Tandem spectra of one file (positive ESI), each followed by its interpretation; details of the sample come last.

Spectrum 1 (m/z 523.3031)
107.0820[6];
135.1186[4];
147.1139[4];
171.1100[5];
184.0688[11];
201.1565[4];
227.1737[4];
245.0425[4];
253.1918[7];
255.2144[8] <C16H31S+>;
269.1910[4];
295.2365[4];
369.3398[4];
379.3012[15];
407.3269[46];
408.3303[13];
411.3279[13];
423.3242[12];
425.3354[99] <C27H46NaO2+ loss of H2O4S>;
426.3407[37];
427.3247[6];
429.3434[5];
441.3126[6];
443.3476[100] <C27H48NaO3+ loss of SO3>;
444.3546[26];
445.3075[4];
466.3650[4];
468.2963[4]
Best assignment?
C27H48NaO6S+; most likely C27H48O6S as [M+Na]+. No structure assigned. Class: Steroids and steroid derivatives. (p = 0.94). It comes off at 357 s.
Structure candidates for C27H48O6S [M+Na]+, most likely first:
0.11 CC(C)CCCC(C)C1CCC2C3C(O)CC4CC(OS(=O)(=O)O)CCC4(C)C3CC(O)C12C (in silico)
0.05 CC(C)CCCC(C)C1CCC2C3CC(O)C4(O)CC(OS(=O)(=O)O)CCC4(C)C3CCC12C
0.84 something else

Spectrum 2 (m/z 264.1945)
120.0425[9];
137.0455[100];
138.0489[8];
152.0694[90] <C8H10NO2+>;
153.0723[11];
264.1921[11]
What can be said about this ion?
C16H26NO2+; most likely C16H25NO2 as [M+H]+. No structure assigned. Class: Benzene and substituted derivatives. (p = 0.98). It comes off at 399 s.
Structure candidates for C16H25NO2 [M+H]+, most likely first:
0.30 2-ethylhexyl 4-(methylamino)benzoate, CCCCC(CC)COC(=O)c1ccc(NC)cc1
0.08 octan-2-yl 4-(methylamino)benzoate, CCCCCCC(C)OC(=O)c1ccc(NC)cc1
0.62 something else

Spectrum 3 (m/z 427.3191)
107.0829[28];
125.0944[28] <C8H13O+>;
131.0856[35] <C10H11+>;
133.1001[28] <C10H13+>;
145.1005[52] <C11H13+>;
157.0999[61] <C12H13+>;
159.1148[51];
169.1014[26] <C13H13+>;
171.1155[42] <C13H15+>;
183.1153[39] <C14H15+>;
185.1313[41] <C14H17+>;
187.1456[37];
197.1318[55] <C15H17+>;
199.1441[41];
209.1325[27] <C16H17+>;
211.1476[100] <C16H19+>;
213.1652[49] <C16H21+>;
225.1625[81] <C17H21+>;
237.1617[38] <C18H21+>;
239.1770[31] <C18H23+>;
249.1647[33];
251.1785[45] <C19H23+>;
252.1827[35];
253.1871[27];
277.1934[26];
293.2220[40];
409.3091[73] <C28H41O2+ loss of H2O>;
410.3097[27]
What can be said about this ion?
Composition C28H43O3+; not identified further. Class: Steroids and steroid derivatives. (p = 0.99). It comes off at 343 s.

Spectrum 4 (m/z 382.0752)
132.0428[2];
136.0580[6];
160.0373[3];
162.0817[9];
178.0486[47] <C9H8NO3+>;
179.0462[5];
180.0679[5];
184.0133[3];
188.0353[4];
188.0908[3];
192.0420[5];
197.1243[2];
203.0663[4];
206.0453[100] <C10H8NO4+>;
207.0471[7];
210.0518[2];
234.0573[4];
252.0736[23];
253.0723[5];
262.0318[3];
266.0137[3];
291.0463[3];
295.1626[3];
301.0732[3];
308.9941[3];
332.0556[3];
366.0693[3]
What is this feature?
C16H16NO10+; most likely C16H15NO10 as [M+H]+. No structure assigned. (p = 0.96). It comes off at 47 s.

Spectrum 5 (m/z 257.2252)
95.0833[30];
105.0681[43];
107.0837[38];
108.0899[10];
109.0777[6];
109.0991[27];
110.1048[8];
119.0853[43] <C9H11+>;
121.0990[33];
123.1205[8];
133.0995[30] <C10H13+>;
135.1160[32] <C10H15+>;
136.0760[9];
145.0962[10];
147.1156[100] <C11H15+>;
148.1181[12];
149.1299[25];
150.1358[15];
161.1322[50] <C12H17+ loss of C7H12>;
163.1476[16] <C12H19+ loss of C7H10>;
164.1467[10];
175.1481[41] <C13H19+ loss of C6H10>;
187.1492[17] <C14H19+ loss of C5H10>;
189.1596[11];
201.1607[23];
202.1640[9];
215.1790[11] <C16H23+ loss of C3H6>;
257.2256[70] <C19H29+ precursor>
What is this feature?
Composition C19H29+; not identified further. (p = 1.00). It comes off at 217 s.
Structure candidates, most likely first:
0.16 Androstane-3,17-diol, CC12CCC3C(CCC4CC(O)CCC43C)C1CCC2O as [M+H-2H2O]+
0.09 CC12CCCC1C1CC=C3CC(O)CCC3(C)C1CC2 as [M+H-H2O]+
0.09 CC12CCCC=C1CCC1C2CCC2(C)C(O)CCC12 as [M+H-H2O]+
0.66 something else

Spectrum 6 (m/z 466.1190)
126.0198[22] <C5H4NO3+>;
135.0829[3];
136.0913[2];
137.0956[3];
159.1196[3];
164.0820[3];
165.0387[4];
165.0900[73] <C10H13O2+>;
166.0923[11];
191.1459[2];
197.1276[2];
201.1251[10] <C14H17O+>;
202.1313[3];
215.1395[6];
222.0757[14] <C11H12NO4+>;
225.1209[3];
234.0785[13] <C9H16NO4S+>;
243.1407[20] <C13H23O2S+>;
244.1237[3];
245.0477[100] <C10H13O5S+>;
246.0502[9];
247.0452[6];
261.1429[7];
285.0752[3];
297.0821[3];
316.0976[3];
341.1071[4];
466.1258[3]
Best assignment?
C18H28NO9S2+; most likely C18H27NO9S2 as [M+H]+. No structure assigned. (p = 0.94). It comes off at 188 s.
Structure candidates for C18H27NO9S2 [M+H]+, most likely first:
0.22 Cc1c(C)c2c(c(C)c1OS(=O)(=O)O)CCC(C)(CCC(=O)NCCS(=O)(=O)O)O2 (in silico)
0.78 something else

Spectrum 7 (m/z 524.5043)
109.0876[2];
170.1896[3];
184.8926[5];
242.2458[3];
252.2259[2];
252.2668[12] <C17H34N+>;
252.8810[3];
253.2660[3];
264.2661[100] <C18H34N+>;
265.2737[27];
266.2792[4];
278.2143[2];
278.2828[40] <C19H36N+>;
279.2916[5];
282.2515[4];
282.2800[15] <C18H36NO+>;
283.2832[4];
296.2961[10] <C19H38NO+>;
488.4661[2];
506.4867[2];
522.4227[2];
522.5394[3];
522.5935[7];
524.5112[2]
Annotation?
Cer 33:1;O2, C33H65NO3, [M+H]+; ceramide by its class-specific fragments. It comes off at 543 s.

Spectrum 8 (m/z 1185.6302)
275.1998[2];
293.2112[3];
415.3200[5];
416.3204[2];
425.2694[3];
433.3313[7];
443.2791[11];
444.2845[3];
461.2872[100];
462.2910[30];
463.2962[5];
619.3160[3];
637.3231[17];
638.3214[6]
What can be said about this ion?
Composition C58H102KN2O16S2+; not identified further. Another ion of the same compound would help confirm this. (p = 0.91). It comes off at 258 s.

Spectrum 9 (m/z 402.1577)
126.0196[41] <C5H4NO3+>;
151.0761[8] <C9H11O2+>;
165.0907[29] <C10H13O2+>;
175.0747[11] <C11H11O2+>;
175.1136[9] <C9H19OS+>;
177.0915[13] <C11H13O2+>;
179.0707[14] <C10H11O3+>;
185.1328[5] <C14H17+>;
189.0900[29] <C12H13O2+>;
189.1252[12];
190.0972[11];
199.1082[17];
202.0973[8];
203.1032[26];
203.1403[7];
213.1248[20];
215.1046[21] <C14H15O2+>;
216.1115[10];
217.1217[49] <C14H17O2+>;
226.0957[12];
231.1363[84] <C15H19O2+>;
232.1424[14];
241.1213[31] <C16H17O2+>;
242.1200[7] <C12H20NO2S+>;
244.1081[10];
259.1318[100] <C16H19O3+>;
260.1341[9];
384.1478[8] <C18H26NO6S+ loss of H2O>
Identity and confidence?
C18H28NO7S+; most likely C18H27NO7S as [M+H]+. No structure assigned. (p = 0.93). It comes off at 216 s.

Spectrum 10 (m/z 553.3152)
379.3384[4];
399.3160[2];
416.3181[4];
419.3265[6];
437.3364[42];
438.3416[14];
455.3475[100] <C28H48NaO3+ loss of H2O4S>;
456.3501[33];
457.3414[5];
473.3610[14] <C28H50NaO4+ loss of SO3>;
474.3615[4];
475.3381[6] <C27H48NaO5+ loss of CH2O2S>
Annotation?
C28H50NaO7S+; most likely C28H50O7S as [M+Na]+. No structure assigned. Class: Steroids and steroid derivatives. (p = 0.96). It comes off at 338 s.

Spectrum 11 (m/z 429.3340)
133.0993[29];
145.1006[45] <C11H13+>;
147.1149[36];
157.1024[42] <C12H13+>;
157.1179[43];
159.1143[60];
161.1330[26] <C12H17+>;
169.0991[35];
171.1154[49] <C13H15+>;
173.1323[28] <C13H17+>;
185.1319[67] <C14H17+>;
187.1473[40] <C14H19+>;
197.1312[41] <C15H17+>;
199.1449[57];
201.1619[42] <C15H21+>;
211.1462[65] <C16H19+>;
213.1618[83] <C16H21+>;
227.1786[48] <C17H23+>;
241.1937[31] <C18H25+>;
251.1781[90];
253.1926[60] <C19H25+>;
279.2087[50];
293.2231[30];
295.2395[73] <C22H31+>;
361.2896[44];
393.3137[64] <C28H41O+ loss of 2 H2O>;
411.3243[100] <C28H43O2+ loss of H2O>;
412.3282[27]
Identity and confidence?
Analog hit: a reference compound | CC(CO)C(O)CCC(C)C1CCC2C3C(O)CC4CC(O)CCC4(C)C3CC(O)C12C | [M+H-2H2O]+ | delta +12.0000 | +C. Ion formula C28H45O3+. The scaffold is a hypothesis. It comes off at 348 s.

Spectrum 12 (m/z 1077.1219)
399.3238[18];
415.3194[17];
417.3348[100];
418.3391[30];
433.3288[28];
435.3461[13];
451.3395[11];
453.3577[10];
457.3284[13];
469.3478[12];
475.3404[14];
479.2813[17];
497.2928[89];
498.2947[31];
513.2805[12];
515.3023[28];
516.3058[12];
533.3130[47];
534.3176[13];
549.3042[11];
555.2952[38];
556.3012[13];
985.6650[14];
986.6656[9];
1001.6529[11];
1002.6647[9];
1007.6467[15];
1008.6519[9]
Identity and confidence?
Unknown. It comes off at 278 s.

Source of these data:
Source given for the study: animalia
Mass spectrometer: maXis
Preparation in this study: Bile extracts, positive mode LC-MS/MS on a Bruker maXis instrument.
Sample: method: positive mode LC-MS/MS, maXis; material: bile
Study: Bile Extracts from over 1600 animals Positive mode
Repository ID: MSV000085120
